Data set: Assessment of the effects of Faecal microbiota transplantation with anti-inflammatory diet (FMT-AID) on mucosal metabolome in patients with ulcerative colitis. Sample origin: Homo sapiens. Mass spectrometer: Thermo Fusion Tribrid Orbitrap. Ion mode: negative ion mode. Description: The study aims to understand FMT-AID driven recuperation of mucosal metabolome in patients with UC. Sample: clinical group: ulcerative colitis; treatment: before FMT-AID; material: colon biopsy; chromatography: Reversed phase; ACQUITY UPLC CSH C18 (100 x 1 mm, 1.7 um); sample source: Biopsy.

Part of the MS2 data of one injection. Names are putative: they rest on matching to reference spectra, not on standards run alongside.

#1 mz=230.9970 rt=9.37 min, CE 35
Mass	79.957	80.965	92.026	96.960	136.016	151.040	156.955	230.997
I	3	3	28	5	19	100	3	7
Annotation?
Likely formula C8H8O6S ([M-H]-, ion C8H7O6S-). Confidence 0.99.
Structure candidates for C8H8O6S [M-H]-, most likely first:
methyl-4-hydroxybenzoate O-sulfate, COC(=O)c1ccc(OS(=O)(=O)O)cc1: 49%
Vanillin-4-sulfate, COc1cc(C=O)ccc1OS(=O)(=O)O: 4%
COC(=O)c1cccc(OS(=O)(=O)O)c1 (in silico): 3%
something else: 44%
Peak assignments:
230.997: precursor
151.040: C8H7O3- loss of SO3
136.016: C7H4O3-•
96.960: HO4S- loss of C8H6O2
92.026: C6H4O-•

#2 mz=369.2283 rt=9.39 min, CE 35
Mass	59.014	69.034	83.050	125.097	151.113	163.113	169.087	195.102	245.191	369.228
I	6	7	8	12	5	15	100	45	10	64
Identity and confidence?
[M-H]- of C20H34O6. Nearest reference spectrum TXB2, CCCCCC(O)C=CC1OC(O)CC(O)C1CC=CCCCC(=O)O; the fit is partial, so an isomer is as likely. (Lipids and lipid-like molecules / Fatty Acyls).
Peak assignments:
369.228: precursor
195.102: C11H15O3- loss of C9H18O3
169.087: C9H13O3-
151.113: C10H15O-
125.097: C8H13O-
69.034: C4H5O-
59.014: C2H3O2-

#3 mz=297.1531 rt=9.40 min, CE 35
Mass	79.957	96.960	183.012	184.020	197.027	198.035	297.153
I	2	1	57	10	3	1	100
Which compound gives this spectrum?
Likely formula C16H26O3S ([M-H]-, ion C16H25O3S-). Class: Benzene and substituted derivatives. Confidence 1.00.
Structure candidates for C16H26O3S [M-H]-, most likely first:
4-decan-3-ylbenzenesulfonic acid, CCCCCCCC(CC)c1ccc(S(=O)(=O)O)cc1: 19%
4-decan-2-ylbenzenesulfonic acid, CCCCCCCCC(C)c1ccc(S(=O)(=O)O)cc1: 7%
4-decylbenzenesulfonic acid, CCCCCCCCCCc1ccc(S(=O)(=O)O)cc1: 5%
4-decan-5-ylbenzenesulfonic acid, CCCCCC(CCCC)c1ccc(S(=O)(=O)O)cc1: 4%
C10-LAS, CCCCCCC(CCC)c1ccc(S(=O)(=O)O)cc1: 4%
something else: 61%
Peak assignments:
297.153: precursor
197.027: C9H9O3S- loss of C7H16
184.020: C8H8O3S-•
183.012: C8H7O3S- loss of C8H18

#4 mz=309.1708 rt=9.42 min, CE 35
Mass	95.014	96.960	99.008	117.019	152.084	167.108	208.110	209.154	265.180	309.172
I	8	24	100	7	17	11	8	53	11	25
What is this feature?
The ion is C17H25O5-. Confidence 1.00.
Peak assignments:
309.172: precursor
265.180: C16H25O3- loss of CO2
209.154: C13H21O2- loss of C4H4O3
167.108: C10H15O2- loss of C7H10O3
152.084: C9H12O2-•
117.019: C4H5O4- loss of C13H20O
99.008: C4H3O3-
95.014: C5H3O2-

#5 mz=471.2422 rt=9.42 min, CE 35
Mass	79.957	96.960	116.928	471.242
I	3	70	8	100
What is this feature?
Likely formula C24H40O7S ([M-H]-, ion C24H39O7S-). Class: Steroids and steroid derivatives. Confidence 0.98.
Structure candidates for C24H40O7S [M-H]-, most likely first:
CC(CCC(=O)O)C1CCC2C3CCC4CC(OS(=O)(=O)O)CCC4(C)C3CC(O)C12C: 13%
3-Ketopetromyzonol sulfate, CC(CCCOS(=O)(=O)O)C1CCC2C3C(O)CC4CC(=O)CCC4(C)C3CC(O)C12C: 8%
deoxycholic acid 12-sulfate, CC(CCC(=O)O)C1CCC2C3CCC4CC(O)CCC4(C)C3CC(OS(=O)(=O)O)C12C: 7%
Chenodeoxycholic acid sulfate, CC(CCC(=O)O)C1CCC2C3C(OS(=O)(=O)O)CC4CC(O)CCC4(C)C3CCC12C: 5%
Ursodeoxycholic acid 3-sulfate, CC(CCC(=O)O)C1CCC2C3C(O)CC4CC(OS(=O)(=O)O)CCC4(C)C3CCC12C: 5%
something else: 62%
Peak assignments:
471.242: precursor
96.960: HO4S-

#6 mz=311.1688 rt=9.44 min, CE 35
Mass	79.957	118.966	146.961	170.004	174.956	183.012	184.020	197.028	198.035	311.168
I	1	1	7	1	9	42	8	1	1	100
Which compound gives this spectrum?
The ion is C17H27O3S-. Class: Benzene and substituted derivatives. Confidence 1.00.
Peak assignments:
311.168: precursor
184.020: C8H8O3S-•
183.012: C8H7O3S- loss of C9H20

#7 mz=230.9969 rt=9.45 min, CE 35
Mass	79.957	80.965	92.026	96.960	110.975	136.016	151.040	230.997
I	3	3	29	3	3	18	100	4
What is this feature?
Likely formula C8H8O6S ([M-H]-, ion C8H7O6S-). Confidence 0.99.
Structure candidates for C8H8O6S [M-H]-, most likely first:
methyl-4-hydroxybenzoate O-sulfate, COC(=O)c1ccc(OS(=O)(=O)O)cc1: 49%
Vanillin-4-sulfate, COc1cc(C=O)ccc1OS(=O)(=O)O: 4%
COC(=O)c1cccc(OS(=O)(=O)O)c1 (in silico): 3%
something else: 44%
Peak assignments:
230.997: precursor
151.040: C8H7O3- loss of SO3
136.016: C7H4O3-•
92.026: C6H4O-•

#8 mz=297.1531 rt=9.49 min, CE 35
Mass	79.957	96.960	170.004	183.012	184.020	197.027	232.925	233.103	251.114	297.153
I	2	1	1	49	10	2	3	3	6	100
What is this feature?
Likely formula C16H26O3S ([M-H]-, ion C16H25O3S-). Class: Benzene and substituted derivatives. Confidence 0.97.
Structure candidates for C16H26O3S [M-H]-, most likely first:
4-decan-3-ylbenzenesulfonic acid, CCCCCCCC(CC)c1ccc(S(=O)(=O)O)cc1: 18%
4-decan-2-ylbenzenesulfonic acid, CCCCCCCCC(C)c1ccc(S(=O)(=O)O)cc1: 7%
4-decylbenzenesulfonic acid, CCCCCCCCCCc1ccc(S(=O)(=O)O)cc1: 5%
4-decan-5-ylbenzenesulfonic acid, CCCCCC(CCCC)c1ccc(S(=O)(=O)O)cc1: 4%
C10-LAS, CCCCCCC(CCC)c1ccc(S(=O)(=O)O)cc1: 4%
something else: 62%
Peak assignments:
297.153: precursor
197.027: C9H9O3S- loss of C7H16
184.020: C8H8O3S-•
183.012: C8H7O3S- loss of C8H18

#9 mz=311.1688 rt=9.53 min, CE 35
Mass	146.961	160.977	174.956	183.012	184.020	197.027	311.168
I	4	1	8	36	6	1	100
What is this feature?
The ion is C17H27O3S-. Class: Benzene and substituted derivatives. Confidence 1.00.
Peak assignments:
311.168: precursor
197.027: C9H9O3S- loss of C8H18
184.020: C8H8O3S-•
183.012: C8H7O3S- loss of C9H20

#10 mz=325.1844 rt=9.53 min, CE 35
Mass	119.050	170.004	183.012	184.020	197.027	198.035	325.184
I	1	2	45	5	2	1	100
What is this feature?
The ion is C18H29O3S-. Class: Benzene and substituted derivatives. Confidence 1.00.
Peak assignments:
325.184: precursor
197.027: C9H9O3S- loss of C9H20
184.020: C8H8O3S-•
183.012: C8H7O3S- loss of C10H22

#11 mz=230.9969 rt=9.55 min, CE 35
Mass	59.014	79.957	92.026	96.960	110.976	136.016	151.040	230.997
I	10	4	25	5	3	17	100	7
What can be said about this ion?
Likely formula C8H8O6S ([M-H]-, ion C8H7O6S-). Confidence 0.98.
Structure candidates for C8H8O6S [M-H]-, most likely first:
methyl-4-hydroxybenzoate O-sulfate, COC(=O)c1ccc(OS(=O)(=O)O)cc1: 49%
Vanillin-4-sulfate, COc1cc(C=O)ccc1OS(=O)(=O)O: 4%
COC(=O)c1cccc(OS(=O)(=O)O)c1 (in silico): 3%
something else: 44%
Peak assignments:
230.997: precursor
151.040: C8H7O3- loss of SO3
136.016: C7H4O3-•
96.960: HO4S- loss of C8H6O2
92.026: C6H4O-•
59.014: C2H3O2- loss of C6H4O4S

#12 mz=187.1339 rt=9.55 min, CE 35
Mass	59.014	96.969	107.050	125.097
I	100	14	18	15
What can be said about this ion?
The ion is C10H19O3-. Confidence 0.99.
Peak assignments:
125.097: C8H13O- loss of C2H6O2
107.050: C7H7O- loss of C3H12O2
59.014: C2H3O2- loss of C8H16O

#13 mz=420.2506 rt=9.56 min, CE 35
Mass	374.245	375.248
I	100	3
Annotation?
The ion is C22H34N3O5-. Class: Benzene and substituted derivatives. Confidence 0.98.
Peak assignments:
374.245: C21H32N3O3- loss of CH2O2

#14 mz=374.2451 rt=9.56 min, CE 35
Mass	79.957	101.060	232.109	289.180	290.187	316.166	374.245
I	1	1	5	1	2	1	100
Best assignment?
The ion is C21H32N3O3-. Class: Benzene and substituted derivatives. Confidence 0.90.
Peak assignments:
374.245: precursor
316.166: C17H22N3O3- loss of C4H10
290.187: C16H24N3O2- loss of C5H8O
289.180: C18H25O3- loss of C3H7N3
232.109: C12H14N3O2- loss of C9H18O
101.060: C5H9O2-

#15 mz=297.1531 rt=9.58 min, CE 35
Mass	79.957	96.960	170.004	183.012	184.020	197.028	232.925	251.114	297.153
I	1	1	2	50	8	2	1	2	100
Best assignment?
The ion is C16H25O3S-. Class: Benzene and substituted derivatives. Confidence 1.00.
Peak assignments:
297.153: precursor
197.028: C9H9O3S- loss of C7H16
184.020: C8H8O3S-•
183.012: C8H7O3S- loss of C8H18

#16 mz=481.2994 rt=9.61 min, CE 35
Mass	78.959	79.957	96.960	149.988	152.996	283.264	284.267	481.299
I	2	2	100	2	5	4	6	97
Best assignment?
Likely formula C27H46O5S ([M-H]-, ion C27H45O5S-). Class: Steroids and steroid derivatives. Confidence 1.00.
Structure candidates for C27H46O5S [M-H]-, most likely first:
larsucosterol, CC(CCCC(C)(C)O)C1CCC2C3CC=C4CC(OS(=O)(=O)O)CCC4(C)C3CCC12C: 45%
CC(C)CCCC(C)C1CCC2C3CC4OC45CC(OS(=O)(=O)O)CCC5(C)C3CCC12C: 7%
hydroxycholesterol 3-sulfate, CC(C)C(O)CCC(C)C1CCC2C3CC=C4CC(OS(=O)(=O)O)CCC4(C)C3CCC12C: 5%
hydroxycholesterol 24-sulfate, CC(C)C(CCC(C)C1CCC2C3CC=C4CC(O)CCC4(C)C3CCC12C)OS(=O)(=O)O: 4%
CC(C)CCCC(C)C1CCC2C3C(O)C=C4CC(OS(=O)(=O)O)CCC4(C)C3CCC12C: 4%
something else: 35%
Peak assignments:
481.299: precursor
96.960: HO4S-

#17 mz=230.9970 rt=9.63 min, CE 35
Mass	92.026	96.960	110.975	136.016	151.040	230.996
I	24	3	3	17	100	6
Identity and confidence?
Likely formula C8H8O6S ([M-H]-, ion C8H7O6S-). Confidence 1.00.
Structure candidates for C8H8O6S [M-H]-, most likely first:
methyl-4-hydroxybenzoate O-sulfate, COC(=O)c1ccc(OS(=O)(=O)O)cc1: 49%
Vanillin-4-sulfate, COc1cc(C=O)ccc1OS(=O)(=O)O: 4%
COC(=O)c1cccc(OS(=O)(=O)O)c1 (in silico): 3%
something else: 44%
Peak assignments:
230.996: precursor
151.040: C8H7O3- loss of SO3
136.016: C7H4O3-•
92.026: C6H4O-•

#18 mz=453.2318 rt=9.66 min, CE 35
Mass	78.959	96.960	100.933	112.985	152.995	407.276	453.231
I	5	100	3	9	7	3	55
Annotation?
The ion is C24H37O6S-. This ion alone may not settle the call. Confidence 0.97.
Peak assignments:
453.231: precursor
96.960: HO4S-

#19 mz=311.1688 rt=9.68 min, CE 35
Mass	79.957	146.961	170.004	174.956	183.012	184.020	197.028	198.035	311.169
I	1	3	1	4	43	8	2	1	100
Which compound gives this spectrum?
The ion is C17H27O3S-. Class: Benzene and substituted derivatives. Confidence 1.00.
Peak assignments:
311.169: precursor
184.020: C8H8O3S-•
183.012: C8H7O3S- loss of C9H20

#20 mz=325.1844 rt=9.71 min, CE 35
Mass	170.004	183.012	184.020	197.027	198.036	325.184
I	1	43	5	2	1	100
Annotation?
The ion is C18H29O3S-. Class: Benzene and substituted derivatives. Confidence 1.00.
Peak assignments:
325.184: precursor
197.027: C9H9O3S- loss of C9H20
184.020: C8H8O3S-•
183.012: C8H7O3S- loss of C10H22

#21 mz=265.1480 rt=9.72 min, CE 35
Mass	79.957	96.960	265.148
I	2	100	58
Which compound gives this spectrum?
Likely formula C12H26O4S ([M-H]-, ion C12H25O4S-). Class: Organic sulfuric acids and derivatives. Confidence 0.95.
Structure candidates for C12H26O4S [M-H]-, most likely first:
Dodecyl sulfate, CCCCCCCCCCCCOS(=O)(=O)O: 30%
dodecan-5-yl hydrogen sulfate, CCCCCCCC(CCCC)OS(=O)(=O)O: 7%
dodecan-6-yl hydrogen sulfate, CCCCCCC(CCCCC)OS(=O)(=O)O: 6%
7-methylundecyl hydrogen sulfate, CCCCC(C)CCCCCCOS(=O)(=O)O: 5%
dodecan-4-yl hydrogen sulfate, CCCCCCCCC(CCC)OS(=O)(=O)O: 4%
something else: 48%
Peak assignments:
265.148: precursor
96.960: HO4S- loss of C12H24

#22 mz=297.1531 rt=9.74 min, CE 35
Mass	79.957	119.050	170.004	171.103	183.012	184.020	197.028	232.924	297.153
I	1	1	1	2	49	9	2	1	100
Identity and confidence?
The ion is C16H25O3S-. Class: Benzene and substituted derivatives. Confidence 1.00.
Peak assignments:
297.153: precursor
184.020: C8H8O3S-•
183.012: C8H7O3S- loss of C8H18
171.103: C9H15O3- loss of C7H10S

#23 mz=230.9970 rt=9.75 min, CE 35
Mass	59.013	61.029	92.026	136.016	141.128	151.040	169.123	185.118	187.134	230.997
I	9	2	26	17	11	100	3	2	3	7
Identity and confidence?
Likely formula C8H8O6S ([M-H]-, ion C8H7O6S-). Confidence 0.98.
Structure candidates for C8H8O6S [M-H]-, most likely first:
methyl-4-hydroxybenzoate O-sulfate, COC(=O)c1ccc(OS(=O)(=O)O)cc1: 49%
Vanillin-4-sulfate, COc1cc(C=O)ccc1OS(=O)(=O)O: 4%
COC(=O)c1cccc(OS(=O)(=O)O)c1 (in silico): 3%
something else: 44%
Peak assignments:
230.997: precursor
151.040: C8H7O3- loss of SO3
136.016: C7H4O3-•
92.026: C6H4O-•
59.013: C2H3O2- loss of C6H4O4S

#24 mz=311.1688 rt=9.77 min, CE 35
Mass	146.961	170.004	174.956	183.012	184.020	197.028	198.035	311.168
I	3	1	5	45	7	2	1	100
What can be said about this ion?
The ion is C17H27O3S-. Class: Benzene and substituted derivatives. Confidence 1.00.
Peak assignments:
311.168: precursor
184.020: C8H8O3S-•
183.012: C8H7O3S- loss of C9H20

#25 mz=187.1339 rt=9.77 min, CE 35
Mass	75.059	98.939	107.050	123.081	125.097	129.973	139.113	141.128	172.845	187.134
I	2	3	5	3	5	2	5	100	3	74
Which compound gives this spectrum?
The ion is C10H19O3-. Class: Fatty Acyls. Confidence 1.00.
Peak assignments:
187.134: precursor
141.128: C9H17O- loss of CH2O2
139.113: C9H15O- loss of CH4O2
125.097: C8H13O- loss of C2H6O2
107.050: C7H7O- loss of C3H12O2

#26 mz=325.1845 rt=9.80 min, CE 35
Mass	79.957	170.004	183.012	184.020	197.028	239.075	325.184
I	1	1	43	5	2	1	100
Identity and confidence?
The ion is C18H29O3S-. Class: Benzene and substituted derivatives. Confidence 1.00.
Peak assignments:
325.184: precursor
197.028: C9H9O3S- loss of C9H20
184.020: C8H8O3S-•
183.012: C8H7O3S- loss of C10H22

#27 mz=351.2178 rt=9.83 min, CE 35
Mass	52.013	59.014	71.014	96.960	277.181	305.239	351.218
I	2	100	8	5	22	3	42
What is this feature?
The ion is C20H31O5-. Confidence 1.00.
Peak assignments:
351.218: precursor
277.181: C17H25O3- loss of C3H6O2
71.014: C3H3O2-
59.014: C2H3O2-

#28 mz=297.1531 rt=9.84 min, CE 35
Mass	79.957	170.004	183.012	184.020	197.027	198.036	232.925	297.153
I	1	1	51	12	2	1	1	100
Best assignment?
Likely formula C16H26O3S ([M-H]-, ion C16H25O3S-). Class: Benzene and substituted derivatives. Confidence 1.00.
Structure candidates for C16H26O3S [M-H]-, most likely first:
4-decan-3-ylbenzenesulfonic acid, CCCCCCCC(CC)c1ccc(S(=O)(=O)O)cc1: 19%
4-decan-2-ylbenzenesulfonic acid, CCCCCCCCC(C)c1ccc(S(=O)(=O)O)cc1: 7%
4-decylbenzenesulfonic acid, CCCCCCCCCCc1ccc(S(=O)(=O)O)cc1: 5%
4-decan-5-ylbenzenesulfonic acid, CCCCCC(CCCC)c1ccc(S(=O)(=O)O)cc1: 4%
C10-LAS, CCCCCCC(CCC)c1ccc(S(=O)(=O)O)cc1: 4%
something else: 61%
Peak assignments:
297.153: precursor
197.027: C9H9O3S- loss of C7H16
184.020: C8H8O3S-•
183.012: C8H7O3S- loss of C8H18

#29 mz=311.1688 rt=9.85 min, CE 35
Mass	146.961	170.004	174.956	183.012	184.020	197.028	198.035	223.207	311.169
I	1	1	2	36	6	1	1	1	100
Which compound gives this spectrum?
The ion is C17H27O3S-. Class: Benzene and substituted derivatives. Confidence 1.00.
Peak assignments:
311.169: precursor
184.020: C8H8O3S-•
183.012: C8H7O3S- loss of C9H20

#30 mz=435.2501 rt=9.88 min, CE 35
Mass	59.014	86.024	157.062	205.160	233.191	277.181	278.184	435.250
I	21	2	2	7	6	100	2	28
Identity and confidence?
Likely formula C23H36N2O6 ([M-H]-, ion C23H35N2O6-). Class: Carboxylic acids and derivatives. Confidence 0.97.
Structure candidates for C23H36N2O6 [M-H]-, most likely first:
CC(C)(C)c1cc(CCC(=O)OCCNC(=O)C(=O)NCCO)cc(C(C)(C)C)c1O (in silico): 22%
something else: 78%
Peak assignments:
435.250: precursor
277.181: C17H25O3- loss of C6H10N2O3
233.191: C16H25O-
205.160: C14H21O-
59.014: C2H3O2-

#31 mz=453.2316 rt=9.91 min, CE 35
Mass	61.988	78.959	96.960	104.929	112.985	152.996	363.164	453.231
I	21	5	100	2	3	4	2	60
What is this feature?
The ion is C24H37O6S-. This ion alone may not settle the call. Confidence 0.94.
Peak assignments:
453.231: precursor
96.960: HO4S-

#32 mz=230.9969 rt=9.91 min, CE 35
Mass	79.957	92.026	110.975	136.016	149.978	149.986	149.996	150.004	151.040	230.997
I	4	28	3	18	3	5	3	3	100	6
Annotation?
Likely formula C8H8O6S ([M-H]-, ion C8H7O6S-). Confidence 0.99.
Structure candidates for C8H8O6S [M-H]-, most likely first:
methyl-4-hydroxybenzoate O-sulfate, COC(=O)c1ccc(OS(=O)(=O)O)cc1: 49%
Vanillin-4-sulfate, COc1cc(C=O)ccc1OS(=O)(=O)O: 4%
COC(=O)c1cccc(OS(=O)(=O)O)c1 (in silico): 3%
something else: 44%
Peak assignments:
230.997: precursor
151.040: C8H7O3- loss of SO3
136.016: C7H4O3-•
92.026: C6H4O-•

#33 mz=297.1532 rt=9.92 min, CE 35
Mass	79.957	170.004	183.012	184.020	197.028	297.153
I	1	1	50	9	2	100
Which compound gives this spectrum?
The ion is C16H25O3S-. Class: Benzene and substituted derivatives. Confidence 1.00.
Peak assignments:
297.153: precursor
184.020: C8H8O3S-•
183.012: C8H7O3S- loss of C8H18

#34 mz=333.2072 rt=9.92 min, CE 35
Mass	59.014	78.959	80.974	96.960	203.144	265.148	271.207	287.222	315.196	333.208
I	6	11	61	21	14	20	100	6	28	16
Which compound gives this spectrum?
Likely formula C20H30O4 ([M-H]-, ion C20H29O4-). Confidence 0.97.
Structure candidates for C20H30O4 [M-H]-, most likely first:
CCCCCC=CC=C1C(=O)CC(O)C1CC=CCCCC(=O)O: 30%
Prostaglandin J2, CCCCCC(O)C=CC1C(=O)C=CC1CC=CCCCC(=O)O: 15%
CCCCCC=CC=C1C(=O)CCC1C=CC(O)CCCC(=O)O: 7%
something else: 48%
Peak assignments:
333.208: precursor
315.196: C20H27O3- loss of H2O
271.207: C19H27O- loss of CH2O3
203.144: C14H19O- loss of C6H10O3
59.014: C2H3O2-

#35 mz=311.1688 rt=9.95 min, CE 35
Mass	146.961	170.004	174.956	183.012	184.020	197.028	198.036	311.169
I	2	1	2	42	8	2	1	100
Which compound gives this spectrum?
The ion is C17H27O3S-. Class: Benzene and substituted derivatives. Confidence 1.00.
Peak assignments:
311.169: precursor
197.028: C9H9O3S- loss of C8H18
184.020: C8H8O3S-•
183.012: C8H7O3S- loss of C9H20

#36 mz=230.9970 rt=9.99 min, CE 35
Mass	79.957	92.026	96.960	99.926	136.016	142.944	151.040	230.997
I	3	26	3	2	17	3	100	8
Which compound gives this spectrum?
Likely formula C8H8O6S ([M-H]-, ion C8H7O6S-). Confidence 0.99.
Structure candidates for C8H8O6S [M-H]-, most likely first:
methyl-4-hydroxybenzoate O-sulfate, COC(=O)c1ccc(OS(=O)(=O)O)cc1: 49%
Vanillin-4-sulfate, COc1cc(C=O)ccc1OS(=O)(=O)O: 4%
COC(=O)c1cccc(OS(=O)(=O)O)c1 (in silico): 3%
something else: 44%
Peak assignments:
230.997: precursor
151.040: C8H7O3- loss of SO3
136.016: C7H4O3-•
92.026: C6H4O-•

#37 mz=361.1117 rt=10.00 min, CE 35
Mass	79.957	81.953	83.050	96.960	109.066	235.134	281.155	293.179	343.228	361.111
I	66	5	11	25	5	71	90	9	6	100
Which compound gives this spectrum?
Likely formula C19H22O5S ([M-H]-, ion C19H21O5S-). Confidence 0.91.
Peak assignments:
361.111: precursor
281.155: C19H21O2- loss of SO3
109.066: C7H9O-
96.960: HO4S-
83.050: C5H7O-

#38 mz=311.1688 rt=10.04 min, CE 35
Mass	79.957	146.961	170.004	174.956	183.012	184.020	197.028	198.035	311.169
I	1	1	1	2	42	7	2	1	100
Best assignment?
The ion is C17H27O3S-. Class: Benzene and substituted derivatives. Confidence 1.00.
Peak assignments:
311.169: precursor
197.028: C9H9O3S- loss of C8H18
184.020: C8H8O3S-•
183.012: C8H7O3S- loss of C9H20
